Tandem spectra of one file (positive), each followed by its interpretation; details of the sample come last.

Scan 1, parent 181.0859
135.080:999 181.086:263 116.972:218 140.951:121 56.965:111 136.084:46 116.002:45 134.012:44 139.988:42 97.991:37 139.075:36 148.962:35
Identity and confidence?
C10H13O3+; most likely C10H12O3 as [M+H]+. No structure assigned. Confidence 0.95. Retention 4.4 min.
Annotated peaks: 181.086 C10H13O3+ precursor | 135.080 C9H11O+

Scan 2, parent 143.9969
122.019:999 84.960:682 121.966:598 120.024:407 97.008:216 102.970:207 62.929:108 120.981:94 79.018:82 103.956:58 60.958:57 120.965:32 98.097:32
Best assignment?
Unknown. Retention 4.6 min.

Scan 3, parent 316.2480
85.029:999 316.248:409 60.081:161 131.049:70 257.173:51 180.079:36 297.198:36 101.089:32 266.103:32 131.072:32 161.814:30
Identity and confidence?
The ion is C17H34NO4+. Likely class: Fatty Acyls. Confidence 1.00. Retention 4.7 min.
Annotated peaks: 316.248 C17H34NO4+ precursor | 131.049 C9H7O+ | 85.029 C4H5O2+ | 60.081 C3H10N+

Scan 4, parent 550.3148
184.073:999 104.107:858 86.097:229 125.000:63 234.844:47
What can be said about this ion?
The ion is C26H49NO9P+. Likely class: Glycerophospholipids. Confidence 0.93. Retention 4.8 min.
Annotated peaks: 184.073 C5H15NO4P+ | 125.000 C2H6O4P+ | 104.107 C5H14NO+ | 86.097 C5H12N+

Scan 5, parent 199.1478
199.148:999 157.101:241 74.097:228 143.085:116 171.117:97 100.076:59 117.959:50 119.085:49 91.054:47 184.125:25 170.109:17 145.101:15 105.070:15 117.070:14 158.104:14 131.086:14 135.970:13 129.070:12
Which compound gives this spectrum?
The ion is C15H19+. Confidence 1.00. Retention 4.9 min.
Annotated peaks: 199.148 C15H19+ precursor | 184.125 C14H16+• | 171.117 C13H15+ | 157.101 C12H13+ | 145.101 C11H13+ | 143.085 C11H11+ | 131.086 C10H11+ | 129.070 C10H9+ | 119.085 C9H11+ | 117.070 C9H9+ | 105.070 C8H9+ | 91.054 C7H7+

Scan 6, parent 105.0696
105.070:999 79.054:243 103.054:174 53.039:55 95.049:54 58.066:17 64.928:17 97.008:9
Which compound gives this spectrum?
The ion is C8H9+. Confidence 1.00. Retention 4.9 min.
Annotated peaks: 105.070 C8H9+ precursor | 79.054 C6H7+ | 53.039 C4H5+

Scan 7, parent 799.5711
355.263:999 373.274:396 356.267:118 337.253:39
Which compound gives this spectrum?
The ion is C48H79O9+. Another ion of the same compound would help confirm this. Confidence 0.96. Retention 5.0 min.
Annotated peaks: 373.274 C24H37O3+ | 355.263 C24H35O2+

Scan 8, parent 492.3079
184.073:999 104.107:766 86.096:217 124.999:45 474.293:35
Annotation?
Level 3: LPC 16:2 | C24H46NO7P | [M+H]+. The chain is known only by its carbons and double bonds. Retention 5.5 min.
Annotated peaks: 184.073 C5H15NO4P+ | 124.999 C2H6O4P+ | 104.107 C5H14NO+ | 86.096 C5H12N+

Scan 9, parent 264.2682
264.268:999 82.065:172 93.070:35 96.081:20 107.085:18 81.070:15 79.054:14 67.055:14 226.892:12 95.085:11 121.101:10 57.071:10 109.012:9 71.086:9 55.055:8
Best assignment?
The ion is C18H34N+. Confidence 0.96. Retention 5.6 min.
Annotated peaks: 264.268 C18H34N+ precursor | 121.101 C9H13+ | 107.085 C8H11+ | 96.081 C6H10N+ | 95.085 C7H11+ | 93.070 C7H9+ | 82.065 C5H8N+ | 81.070 C6H9+ | 79.054 C6H7+ | 71.086 C5H11+ | 67.055 C5H7+ | 57.071 C4H9+ | 55.055 C4H7+

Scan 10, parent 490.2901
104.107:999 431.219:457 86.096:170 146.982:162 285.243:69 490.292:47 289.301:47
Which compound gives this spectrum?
LPC 14:0, C22H46NO7P, [M+Na]+ (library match). Branching and the place of the chain on the backbone are not determined. Class: lysophosphatidylcholine. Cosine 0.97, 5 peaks. Retention 5.6 min.
Annotated peaks: 490.292 C22H46NNaO7P+ precursor | 285.243 C17H33O3+ | 146.982 C2H5NaO4P+ | 104.107 C5H14NO+ | 86.096 C5H12N+

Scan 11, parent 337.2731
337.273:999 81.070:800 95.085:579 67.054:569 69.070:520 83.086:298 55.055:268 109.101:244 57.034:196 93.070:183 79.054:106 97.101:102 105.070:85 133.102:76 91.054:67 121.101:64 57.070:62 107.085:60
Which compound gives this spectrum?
The ion is C21H37O3+. Confidence 1.00. Retention 5.9 min.
Annotated peaks: 337.273 C21H37O3+ precursor | 133.102 C10H13+ | 121.101 C9H13+ | 109.101 C8H13+ | 107.085 C8H11+ | 105.070 C8H9+ | 97.101 C7H13+ | 95.085 C7H11+ | 93.070 C7H9+ | 91.054 C7H7+ | 83.086 C6H11+ | 81.070 C6H9+ | 79.054 C6H7+ | 69.070 C5H9+ | 67.054 C5H7+ | 57.070 C4H9+ | 57.034 C3H5O+ | 55.055 C4H7+

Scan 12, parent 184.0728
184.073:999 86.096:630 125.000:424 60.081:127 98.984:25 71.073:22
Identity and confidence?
The ion is C5H15NO4P+. Confidence 1.00. Retention 6.0 min.
Annotated peaks: 184.073 C5H15NO4P+ precursor | 125.000 C2H6O4P+ | 98.984 H4O4P+ | 86.096 C5H12N+ | 60.081 C3H10N+

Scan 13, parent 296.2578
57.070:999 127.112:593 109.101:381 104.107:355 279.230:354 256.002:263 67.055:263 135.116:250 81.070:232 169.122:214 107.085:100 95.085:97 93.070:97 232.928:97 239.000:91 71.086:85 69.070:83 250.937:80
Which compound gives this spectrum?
The ion is C18H34NO2+. Confidence 0.99. Retention 6.2 min.
Annotated peaks: 169.122 C10H17O2+ | 135.116 C10H15+ | 127.112 C8H15O+ | 109.101 C8H13+ | 107.085 C8H11+ | 104.107 C5H14NO+ | 95.085 C7H11+ | 93.070 C7H9+ | 81.070 C6H9+ | 71.086 C5H11+ | 69.070 C5H9+ | 67.055 C5H7+ | 57.070 C4H9+

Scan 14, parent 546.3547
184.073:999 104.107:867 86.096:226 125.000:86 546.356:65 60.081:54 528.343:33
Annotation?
LPC 20:3, C28H52NO7P, [M+H]+; lysophosphatidylcholine by its class-specific fragments. Double-bond position and branching are not determined. Retention 6.2 min.
Annotated peaks: 546.356 C28H53NO7P+ precursor | 184.073 C5H15NO4P+ | 125.000 C2H6O4P+ | 104.107 C5H14NO+ | 86.096 C5H12N+ | 60.081 C3H10N+

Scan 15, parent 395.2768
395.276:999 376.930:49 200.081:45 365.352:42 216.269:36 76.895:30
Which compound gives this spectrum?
No annotation. Retention 6.6 min.

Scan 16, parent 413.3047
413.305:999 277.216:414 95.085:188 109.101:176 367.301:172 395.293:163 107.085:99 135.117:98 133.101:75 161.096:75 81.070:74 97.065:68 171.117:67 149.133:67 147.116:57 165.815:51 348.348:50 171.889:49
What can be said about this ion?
The ion is C27H41O3+. Likely class: Steroids and steroid derivatives. Confidence 1.00. Retention 7.3 min.
Annotated peaks: 413.305 C27H41O3+ precursor | 395.293 C27H39O2+ | 277.216 C18H29O2+ | 171.117 C13H15+ | 161.096 C11H13O+ | 149.133 C11H17+ | 135.117 C10H15+ | 133.101 C10H13+ | 109.101 C8H13+ | 107.085 C8H11+ | 97.065 C6H9O+ | 95.085 C7H11+ | 81.070 C6H9+

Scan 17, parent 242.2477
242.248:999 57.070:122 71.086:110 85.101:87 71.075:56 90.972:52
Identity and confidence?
The ion is C15H32NO+. Confidence 0.99. Retention 7.5 min.
Annotated peaks: 242.248 C15H32NO+ precursor | 85.101 C6H13+ | 71.086 C5H11+ | 57.070 C4H9+

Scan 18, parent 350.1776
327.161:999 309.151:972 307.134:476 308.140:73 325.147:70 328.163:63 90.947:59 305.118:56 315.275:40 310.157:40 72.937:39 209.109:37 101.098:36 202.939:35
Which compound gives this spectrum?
Unknown. Retention 7.7 min.

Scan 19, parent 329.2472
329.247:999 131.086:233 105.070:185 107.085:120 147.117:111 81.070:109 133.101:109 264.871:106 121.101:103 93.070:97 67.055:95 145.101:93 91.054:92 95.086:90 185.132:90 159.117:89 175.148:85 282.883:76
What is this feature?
The ion is C22H33O2+. Confidence 1.00. Retention 7.8 min.
Annotated peaks: 329.247 C22H33O2+ precursor | 185.132 C14H17+ | 175.148 C13H19+ | 159.117 C12H15+ | 147.117 C11H15+ | 145.101 C11H13+ | 133.101 C10H13+ | 131.086 C10H11+ | 121.101 C9H13+ | 107.085 C8H11+ | 105.070 C8H9+ | 95.086 C7H11+ | 93.070 C7H9+ | 91.054 C7H7+ | 81.070 C6H9+ | 67.055 C5H7+

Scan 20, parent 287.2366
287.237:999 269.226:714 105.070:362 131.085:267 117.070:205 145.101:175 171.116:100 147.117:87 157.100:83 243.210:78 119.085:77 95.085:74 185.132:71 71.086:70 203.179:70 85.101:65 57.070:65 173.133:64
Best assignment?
The ion is C20H31O+. Confidence 1.00. Retention 7.9 min.
Annotated peaks: 287.237 C20H31O+ precursor | 269.226 C20H29+ | 243.210 C18H27+ | 203.179 C15H23+ | 185.132 C14H17+ | 173.133 C13H17+ | 171.116 C13H15+ | 157.100 C12H13+ | 147.117 C11H15+ | 145.101 C11H13+ | 131.085 C10H11+ | 119.085 C9H11+ | 117.070 C9H9+ | 105.070 C8H9+ | 95.085 C7H11+ | 85.101 C6H13+ | 71.086 C5H11+ | 57.070 C4H9+

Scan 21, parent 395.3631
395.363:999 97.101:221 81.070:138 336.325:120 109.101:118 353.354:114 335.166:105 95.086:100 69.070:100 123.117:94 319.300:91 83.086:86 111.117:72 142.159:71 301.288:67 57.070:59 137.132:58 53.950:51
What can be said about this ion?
The ion is C24H47N2O2+. Confidence 0.97. Retention 7.9 min.
Annotated peaks: 395.363 C24H47N2O2+ precursor | 353.354 C22H45N2O+ | 336.325 C22H42NO+ | 319.300 C22H39O+ | 301.288 C22H37+ | 142.159 C9H20N+ | 137.132 C10H17+ | 123.117 C9H15+ | 111.117 C8H15+ | 109.101 C8H13+ | 97.101 C7H13+ | 95.086 C7H11+ | 83.086 C6H11+ | 81.070 C6H9+ | 69.070 C5H9+ | 57.070 C4H9+

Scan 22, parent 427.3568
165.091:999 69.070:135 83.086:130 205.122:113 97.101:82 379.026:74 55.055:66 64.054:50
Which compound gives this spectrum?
The ion is C29H47O2+. Likely class: Prenol lipids. Confidence 0.99. Retention 8.1 min.
Annotated peaks: 205.122 C13H17O2+ | 165.091 C10H13O2+ | 97.101 C7H13+ | 83.086 C6H11+ | 69.070 C5H9+ | 55.055 C4H7+

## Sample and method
Species: Rattus norvegicus
Acquired on: Q Exactive
Study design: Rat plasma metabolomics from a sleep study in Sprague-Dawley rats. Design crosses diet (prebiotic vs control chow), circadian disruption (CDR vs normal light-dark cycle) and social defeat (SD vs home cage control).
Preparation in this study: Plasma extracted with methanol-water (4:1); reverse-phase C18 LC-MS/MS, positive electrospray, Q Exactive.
Sample metadata: extract: methanol-water (4:1); material: blood plasma; strain: Sprague-Dawley; treatment: prebiotic diet; light cycle: normal light-dark; time: day 60; method: C18 reverse phase, positive mode, Q Exactive; latitude and longitude as deposited: 40.10 N, 102.50 W
Title: ONR Primary - Rat - plasma
